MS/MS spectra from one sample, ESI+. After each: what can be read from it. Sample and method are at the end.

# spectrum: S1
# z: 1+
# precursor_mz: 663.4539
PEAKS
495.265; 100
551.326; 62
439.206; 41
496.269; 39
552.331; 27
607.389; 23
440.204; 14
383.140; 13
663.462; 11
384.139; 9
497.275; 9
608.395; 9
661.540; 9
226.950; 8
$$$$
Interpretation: C42H63O4P, seen as [M+H]+. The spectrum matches Tris(2,4-di-tert-butylphenyl)phosphate, CC(C)(C)c1ccc(OP(=O)(Oc2ccc(C(C)(C)C)cc2C(C)(C)C)Oc2ccc(C(C)(C)C)cc2C(C)(C)C)c(C(C)(C)C)c1 (MSI level 2). Compound class: Organic phosphoric acids and derivatives. It comes off at 589 s.
Peak assignments: 383.140 = C22H24O4P+; 439.206 = C26H32O4P+; 495.265 = C30H40O4P+; 497.275 = C30H42O4P+; 551.326 = C34H48O4P+; 607.389 = C38H56O4P+ loss of C4H8

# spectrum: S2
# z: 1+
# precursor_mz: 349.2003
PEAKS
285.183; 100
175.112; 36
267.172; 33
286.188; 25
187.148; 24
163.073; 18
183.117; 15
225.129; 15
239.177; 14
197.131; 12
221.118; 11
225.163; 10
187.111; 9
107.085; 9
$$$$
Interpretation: C20H29O5+; most likely C20H28O5 as [M+H]+. No structure assigned. Estimated probability 0.94. It comes off at 289 s.
Peak assignments: 107.085 = C8H11+; 175.112 = C12H15O+; 183.117 = C14H15+; 187.111 = C13H15O+; 187.148 = C14H19+; 197.131 = C15H17+; 221.118 = C13H17O3+; 225.163 = C17H21+; 239.177 = C18H23+; 267.172 = C19H23O+ loss of CH6O4; 285.183 = C19H25O2+ loss of CH2O2 + H2O

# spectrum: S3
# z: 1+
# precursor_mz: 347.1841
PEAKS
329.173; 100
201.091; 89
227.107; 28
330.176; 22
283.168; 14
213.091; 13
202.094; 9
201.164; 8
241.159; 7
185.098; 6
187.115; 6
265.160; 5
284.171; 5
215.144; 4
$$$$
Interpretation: C20H27O5+; most likely C20H26O5 as [M+H]+. No structure assigned. Likely class: Prenol lipids. Estimated probability 0.95. It comes off at 271 s.
Peak assignments: 185.098 = C13H13O+; 201.091 = C13H13O2+; 201.164 = C15H21+; 213.091 = C14H13O2+; 215.144 = C15H19O+; 227.107 = C15H15O2+; 241.159 = C17H21O+; 265.160 = C19H21O+ loss of CH6O4; 283.168 = C19H23O2+ loss of CH2O2 + H2O; 329.173 = C20H25O4+ loss of H2O
Possible structures for C20H26O5 [M+H]+ (probability): CC(O)(CO)c1ccc2c(c1)C(=O)CC1C(C)(C(=O)O)CCCC21C 0.44; other 0.56

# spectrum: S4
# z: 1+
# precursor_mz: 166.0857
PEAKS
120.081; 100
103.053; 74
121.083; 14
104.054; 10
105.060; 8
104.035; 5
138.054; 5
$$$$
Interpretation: Best structure, with high confidence: Phenylalanine, NC(Cc1ccccc1)C(=O)O (C9H11NO2, [M+H]+). Likely class: Carboxylic acids and derivatives. Estimated probability 0.91. It comes off at 34 s.
Peak assignments: 103.053 = C8H7+ loss of CH5NO2; 120.081 = C8H10N+ phenylalanine immonium; 138.054 = C7H8NO2+ loss of C2H4
Possible structures for C9H11NO2 [M+H]+ (probability): Phenylalanine, NC(Cc1ccccc1)C(=O)O 0.91; other 0.09

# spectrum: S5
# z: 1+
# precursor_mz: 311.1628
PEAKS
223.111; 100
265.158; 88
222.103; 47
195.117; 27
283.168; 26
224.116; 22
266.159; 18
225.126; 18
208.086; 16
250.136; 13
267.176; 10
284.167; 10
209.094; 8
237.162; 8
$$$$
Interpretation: The ion is C20H23O3+. Estimated probability 0.97. It comes off at 363 s.
Peak assignments: 195.117 = C15H15+; 209.094 = C15H13O+; 223.111 = C16H15O+ loss of C4H8O2; 225.126 = C16H17O+ loss of C4H6O2; 237.162 = C18H21+ loss of C2H2O3; 265.158 = C19H21O+ loss of CH2O2; 267.176 = C19H23O+ loss of CO2; 283.168 = C19H23O2+ loss of CO

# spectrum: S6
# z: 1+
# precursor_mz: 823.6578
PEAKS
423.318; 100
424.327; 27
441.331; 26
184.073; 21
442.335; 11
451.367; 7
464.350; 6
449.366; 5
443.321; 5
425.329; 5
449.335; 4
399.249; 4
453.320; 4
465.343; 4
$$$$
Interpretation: The ion is C54H88NaO4+. Likely class: Steroids and steroid derivatives. Estimated probability 0.94. It comes off at 481 s.
Peak assignments: 423.318 = C27H44NaO2+; 449.335 = C29H46NaO2+; 449.366 = C28H49O4+

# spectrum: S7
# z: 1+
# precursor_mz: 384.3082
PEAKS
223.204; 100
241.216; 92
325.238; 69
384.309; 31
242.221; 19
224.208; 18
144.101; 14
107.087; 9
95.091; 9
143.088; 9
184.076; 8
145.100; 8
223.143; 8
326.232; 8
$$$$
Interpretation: Tentative composition C22H42NO4+. Likely class: Fatty Acyls. Estimated probability 0.86. It comes off at 330 s.
Peak assignments: 107.087 = C8H11+; 144.101 = C7H14NO2+; 145.100 = C11H13+; 223.204 = C15H27O+; 241.216 = C15H29O2+; 325.238 = C19H33O4+ loss of C3H9N; 326.232 = C18H32NO4+ loss of C4H10; 384.309 = C22H42NO4+ precursor

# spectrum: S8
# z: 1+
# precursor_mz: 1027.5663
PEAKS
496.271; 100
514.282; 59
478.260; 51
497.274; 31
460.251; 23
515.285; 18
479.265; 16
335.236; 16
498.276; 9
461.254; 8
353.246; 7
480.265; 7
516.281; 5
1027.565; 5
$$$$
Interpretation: The ion is C52H87N2O14S2+. Likely class: Steroids and steroid derivatives. Estimated probability 0.99. It comes off at 239 s.
Possible structures for C26H43NO7S [2M+H]+ (probability): 7-oxo-taurodeoxycholate, CC(CCC(=O)NCCS(=O)(=O)O)C1CCC2C3C(=O)CC4CC(O)CCC4(C)C3CC(O)C12C 0.30; other 0.70

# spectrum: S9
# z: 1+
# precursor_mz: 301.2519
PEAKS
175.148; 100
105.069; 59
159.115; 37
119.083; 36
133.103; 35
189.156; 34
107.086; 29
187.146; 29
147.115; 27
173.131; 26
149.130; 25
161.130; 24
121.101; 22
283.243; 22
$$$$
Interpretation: The ion is C21H33O+. Estimated probability 0.95. It comes off at 221 s.
Peak assignments: 105.069 = C8H9+; 107.086 = C8H11+; 121.101 = C9H13+; 147.115 = C11H15+; 149.130 = C11H17+; 173.131 = C13H17+; 175.148 = C13H19+; 187.146 = C14H19+; 283.243 = C21H31+ loss of H2O
Possible structures for C21H32O [M+H]+ (probability): 5alpha-Pregn-2-en-20-one, CC(=O)C1CCC2C3CCC4CC=CCC4(C)C3CCC12C 0.16; other 0.84

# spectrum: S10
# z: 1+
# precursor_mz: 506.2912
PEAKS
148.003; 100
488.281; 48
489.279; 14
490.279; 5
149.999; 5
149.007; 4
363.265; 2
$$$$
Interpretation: C26H45NNaO5S+; most likely C26H45NO5S as [M+Na]+. No structure assigned. Likely class: Steroids and steroid derivatives. Estimated probability 1.00. It comes off at 318 s.
Peak assignments: 488.281 = C26H43NNaO4S+ loss of H2O
Possible structures for C26H45NO5S [M+Na]+ (probability): CC(CCC(=O)NCCS(=O)(=O)O)C1CCC2C3C(O)CC4CCCCC4(C)C3CCC12C 0.08; CC(CCC(=O)NCCS(=O)(=O)O)C1CCC2C3CCC4CC(O)CCC4(C)C3CC(C)C12 0.04; other 0.88

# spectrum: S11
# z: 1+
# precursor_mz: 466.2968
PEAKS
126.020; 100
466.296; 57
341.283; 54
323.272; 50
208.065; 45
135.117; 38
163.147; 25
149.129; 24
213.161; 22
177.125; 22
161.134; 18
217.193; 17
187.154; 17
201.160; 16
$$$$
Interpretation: Taurolithocholic acid, C26H45NO5S, [M+H-H2O]+, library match (level 2). SMILES CC(CCC(=O)NCCS(=O)(=O)O)C1CCC2C3CCC4CC(O)CCC4(C)C3CCC12C Could also be CC(CCC(=O)NCCS(=O)(=O)O)C1CCC2C3CCC4CCCCC4(C)C3CC(O)C12C. (Lipids and lipid-like molecules > Steroids and steroid derivatives). It comes off at 316 s.
Peak assignments: 135.117 = C10H15+; 161.134 = C9H21S+; 163.147 = C12H19+; 208.065 = C7H14NO4S+; 213.161 = C16H21+; 217.193 = C16H25+; 323.272 = C24H35+; 341.283 = C24H37O+; 466.296 = C26H44NO4S+ precursor

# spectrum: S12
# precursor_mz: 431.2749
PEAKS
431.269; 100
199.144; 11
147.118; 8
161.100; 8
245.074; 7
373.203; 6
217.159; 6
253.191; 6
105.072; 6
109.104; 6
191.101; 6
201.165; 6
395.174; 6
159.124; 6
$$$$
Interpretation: Unknown. It comes off at 299 s.

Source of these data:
Source given for the study: animalia
Instrument: maXis
Preparation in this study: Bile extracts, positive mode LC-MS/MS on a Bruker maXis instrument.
Method: positive mode LC-MS/MS, maXis
Material: bile
Dataset: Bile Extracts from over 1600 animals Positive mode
